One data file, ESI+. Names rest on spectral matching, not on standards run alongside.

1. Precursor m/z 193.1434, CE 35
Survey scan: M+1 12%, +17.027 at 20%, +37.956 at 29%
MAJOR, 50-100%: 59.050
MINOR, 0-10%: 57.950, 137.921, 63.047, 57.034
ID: Composition C9H21O4+; not identified further. Estimated probability 0.97. Eluted at 3.3 min.
Possible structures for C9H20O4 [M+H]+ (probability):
- 2-[2-(2-hydroxypropoxy)propoxy]propan-1-ol, CC(O)COC(C)COC(C)CO: 0.28
- CC(CO)OCCCOCCCO (in silico): 0.04
- CCOCCC(OCC)OCCO (in silico): 0.03
- other: 0.65

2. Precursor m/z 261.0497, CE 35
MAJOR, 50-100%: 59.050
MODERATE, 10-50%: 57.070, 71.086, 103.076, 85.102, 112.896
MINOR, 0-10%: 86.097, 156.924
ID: Composition C8H10KN6O2+; not identified further. Another ion of the same compound would help confirm this. Estimated probability 0.96. Eluted at 3.3 min.

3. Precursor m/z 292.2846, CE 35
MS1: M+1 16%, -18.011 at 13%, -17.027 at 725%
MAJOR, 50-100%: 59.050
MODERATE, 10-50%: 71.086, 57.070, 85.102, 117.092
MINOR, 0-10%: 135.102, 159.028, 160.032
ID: Likely formula C16H34O3 ([M+NH4]+, ion C16H38NO3+). Estimated probability 0.95. Eluted at 3.3 min.

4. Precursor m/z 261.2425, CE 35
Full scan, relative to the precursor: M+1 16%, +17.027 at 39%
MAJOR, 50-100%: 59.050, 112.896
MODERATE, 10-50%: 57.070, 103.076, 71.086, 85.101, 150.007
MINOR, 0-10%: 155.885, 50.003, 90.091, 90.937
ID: Main product ions: 103.076 C5H11O2+, 59.050 C3H7O+, 57.070 C4H9+. Likely formula C15H32O3 ([M+H]+, ion C15H33O3+). Likely class: Organooxygen compounds. Estimated probability 0.96. Eluted at 3.3 min.
Possible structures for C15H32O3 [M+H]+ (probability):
- 1-[2-(2-methoxyethoxy)ethoxy]decane, CCCCCCCCCCOCCOCCOC: 0.45
- other: 0.55

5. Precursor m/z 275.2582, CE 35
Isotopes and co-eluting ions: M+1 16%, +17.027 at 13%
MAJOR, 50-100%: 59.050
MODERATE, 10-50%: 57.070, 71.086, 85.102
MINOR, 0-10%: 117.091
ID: Likely formula C16H34O3 ([M+H]+, ion C16H35O3+). Estimated probability 0.99. Eluted at 3.3 min.
Possible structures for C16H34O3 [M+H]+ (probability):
- 1-(1-decoxypropan-2-yloxy)propan-2-ol, CCCCCCCCCCOCC(C)OCC(C)O: 0.11
- CC(C)CCCC(C)CCOCC(C)OCC(C)O (in silico): 0.08
- other: 0.81

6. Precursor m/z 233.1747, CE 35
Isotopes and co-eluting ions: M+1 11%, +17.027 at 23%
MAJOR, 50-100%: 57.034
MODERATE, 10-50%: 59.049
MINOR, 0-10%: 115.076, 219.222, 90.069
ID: Likely formula C12H24O4 ([M+H]+, ion C12H25O4+). Estimated probability 0.92. Eluted at 3.4 min.

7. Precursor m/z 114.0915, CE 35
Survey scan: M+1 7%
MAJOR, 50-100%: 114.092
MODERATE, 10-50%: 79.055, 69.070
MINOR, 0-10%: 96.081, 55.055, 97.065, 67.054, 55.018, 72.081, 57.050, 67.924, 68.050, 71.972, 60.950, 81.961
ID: Fragment formulas: 97.065 C6H9O+, 96.081 C6H10N+, 79.055 C6H7+, 69.070 C5H9+, 67.054 C5H7+, 55.055 C4H7+. Composition C6H12NO+; not identified further. Estimated probability 1.00. Eluted at 3.4 min.

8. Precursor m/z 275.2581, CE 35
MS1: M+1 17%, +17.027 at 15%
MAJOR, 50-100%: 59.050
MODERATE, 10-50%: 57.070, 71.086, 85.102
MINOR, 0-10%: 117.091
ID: Likely formula C16H34O3 ([M+H]+, ion C16H35O3+). Estimated probability 0.99. Eluted at 3.4 min.
Possible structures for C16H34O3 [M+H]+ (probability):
- 1-(1-decoxypropan-2-yloxy)propan-2-ol, CCCCCCCCCCOCC(C)OCC(C)O: 0.11
- CC(C)CCCC(C)CCOCC(C)OCC(C)O (in silico): 0.08
- other: 0.81

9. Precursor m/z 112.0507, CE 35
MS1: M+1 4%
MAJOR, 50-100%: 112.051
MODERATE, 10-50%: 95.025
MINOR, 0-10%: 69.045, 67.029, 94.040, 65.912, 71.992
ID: Fragments: 95.025 C4H3N2O+, 69.045 C3H5N2+. Composition C4H6N3O+; not identified further. Likely class: Diazines. Possibly formed in the source. Estimated probability 1.00. Eluted at 3.4 min.

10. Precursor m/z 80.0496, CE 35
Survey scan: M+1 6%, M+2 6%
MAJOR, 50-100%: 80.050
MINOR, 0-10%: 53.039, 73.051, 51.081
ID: Composition C5H6N+; not identified further. Estimated probability 1.00. Eluted at 3.3 min.

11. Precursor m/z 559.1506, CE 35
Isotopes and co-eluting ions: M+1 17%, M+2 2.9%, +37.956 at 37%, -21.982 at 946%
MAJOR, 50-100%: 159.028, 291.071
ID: Composition C20H24N8NaO10+; not identified further. Another ion of the same compound would help confirm this. Estimated probability 0.96. Eluted at 3.4 min.

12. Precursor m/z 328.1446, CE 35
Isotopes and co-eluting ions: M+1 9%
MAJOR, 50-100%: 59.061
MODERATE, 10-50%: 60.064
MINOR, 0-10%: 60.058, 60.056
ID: Formula only (level 4): C21H17N3O, [M+H]+. Eluted at 3.4 min.

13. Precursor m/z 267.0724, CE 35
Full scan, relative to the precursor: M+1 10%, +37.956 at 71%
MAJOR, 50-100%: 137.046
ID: Likely formula C10H10N4O5 ([M+H]+, ion C10H11N4O5+). Estimated probability 0.97. Eluted at 3.4 min.
Possible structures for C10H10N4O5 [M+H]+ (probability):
- O=CC(CO)OC(C=O)n1cnc2c(=O)[nH]cnc21: 0.15
- other: 0.85

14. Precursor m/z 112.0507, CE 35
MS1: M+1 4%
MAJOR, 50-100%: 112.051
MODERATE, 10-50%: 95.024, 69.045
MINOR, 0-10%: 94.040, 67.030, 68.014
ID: Assigned ions: 95.024 C4H3N2O+, 69.045 C3H5N2+. Neutral formula C4H5N3O ([M+H]+); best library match Cytosine, SMILES c1cnc(O)[nH]c1=N. Class: Organoheterocyclic compounds > Diazines. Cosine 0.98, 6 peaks. Eluted at 3.3 min.

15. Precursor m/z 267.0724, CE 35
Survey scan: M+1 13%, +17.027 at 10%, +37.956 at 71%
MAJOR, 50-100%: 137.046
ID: Likely formula C10H10N4O5 ([M+H]+, ion C10H11N4O5+). Estimated probability 0.97. Eluted at 3.4 min.
Possible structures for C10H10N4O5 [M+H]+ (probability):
- O=CC(CO)OC(C=O)n1cnc2c(=O)[nH]cnc21: 0.15
- other: 0.85

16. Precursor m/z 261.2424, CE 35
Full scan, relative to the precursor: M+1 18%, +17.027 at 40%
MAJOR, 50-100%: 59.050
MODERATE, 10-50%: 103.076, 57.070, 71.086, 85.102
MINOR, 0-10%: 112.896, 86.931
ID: Peaks explained: 103.076 C5H11O2+, 59.050 C3H7O+, 57.070 C4H9+. Likely formula C15H32O3 ([M+H]+, ion C15H33O3+). Likely class: Organooxygen compounds. Estimated probability 0.97. Eluted at 3.4 min.
Possible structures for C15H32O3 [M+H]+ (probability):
- 1-[2-(2-methoxyethoxy)ethoxy]decane, CCCCCCCCCCOCCOCCOC: 0.45
- other: 0.55

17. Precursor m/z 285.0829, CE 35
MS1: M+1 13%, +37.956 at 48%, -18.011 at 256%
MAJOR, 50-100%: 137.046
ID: Composition C10H13N4O6+; not identified further. Estimated probability 0.92. Eluted at 3.4 min.

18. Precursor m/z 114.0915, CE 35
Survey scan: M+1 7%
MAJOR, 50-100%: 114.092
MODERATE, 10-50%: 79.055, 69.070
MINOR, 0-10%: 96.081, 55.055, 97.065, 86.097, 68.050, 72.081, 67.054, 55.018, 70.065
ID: Fragments: 97.065 C6H9O+, 96.081 C6H10N+, 86.097 C5H12N+, 79.055 C6H7+, 69.070 C5H9+, 55.055 C4H7+. Composition C6H12NO+; not identified further. Estimated probability 1.00. Eluted at 3.3 min.

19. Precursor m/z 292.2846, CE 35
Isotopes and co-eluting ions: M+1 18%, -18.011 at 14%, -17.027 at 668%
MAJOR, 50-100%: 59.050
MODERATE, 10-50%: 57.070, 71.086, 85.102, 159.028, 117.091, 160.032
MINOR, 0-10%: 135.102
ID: Likely formula C16H34O3 ([M+NH4]+, ion C16H38NO3+). Estimated probability 0.95. Eluted at 3.4 min.

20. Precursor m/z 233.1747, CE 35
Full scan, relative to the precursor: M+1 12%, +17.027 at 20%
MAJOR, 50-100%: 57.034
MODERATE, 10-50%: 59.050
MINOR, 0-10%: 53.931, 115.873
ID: Assigned ions: 59.050 C3H7O+, 57.034 C3H5O+. Composition C12H25O4+; not identified further. Estimated probability 0.95. Eluted at 3.4 min.
Possible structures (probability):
- Tetrapropylene glycol, CC(O)COC(C)COC(C)COC(C)CO as [M+H-H2O]+: 0.06
- 3-[3-(3-prop-2-enoxypropoxy)propoxy]propan-1-ol, C=CCOCCCOCCCOCCCO as [M+H]+: 0.04
- CC=COC(C)COCC(C)OCC(C)O as [M+H]+ (in silico): 0.03
- other: 0.87

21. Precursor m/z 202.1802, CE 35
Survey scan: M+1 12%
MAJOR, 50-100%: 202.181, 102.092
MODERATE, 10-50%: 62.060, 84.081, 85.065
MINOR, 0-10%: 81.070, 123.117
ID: 4-Hydroxy-1-(2-hydroxyethyl)-2,2,6,6-tetramethylpiperidine, C11H23NO2, [M+H]+, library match (level 2). SMILES N1(CCO)C(C)(C)CC(O)CC1(C)C. Eluted at 3.4 min.

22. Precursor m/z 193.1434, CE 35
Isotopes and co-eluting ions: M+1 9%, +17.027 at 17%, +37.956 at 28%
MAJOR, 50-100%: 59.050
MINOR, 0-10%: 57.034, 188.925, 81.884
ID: Composition C9H21O4+; not identified further. Estimated probability 0.98. Eluted at 3.4 min.
Possible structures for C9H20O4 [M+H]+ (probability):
- 2-[2-(2-hydroxypropoxy)propoxy]propan-1-ol, CC(O)COC(C)COC(C)CO: 0.30
- CC(CO)OCCCOCCCO (in silico): 0.03
- other: 0.67

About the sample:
Organism or sample type: Vibrio cholerae
Instrument: Thermo Fusion Orbitrap
Material: bacterial cells
Method: hilic pos
Strain: N16961 background
This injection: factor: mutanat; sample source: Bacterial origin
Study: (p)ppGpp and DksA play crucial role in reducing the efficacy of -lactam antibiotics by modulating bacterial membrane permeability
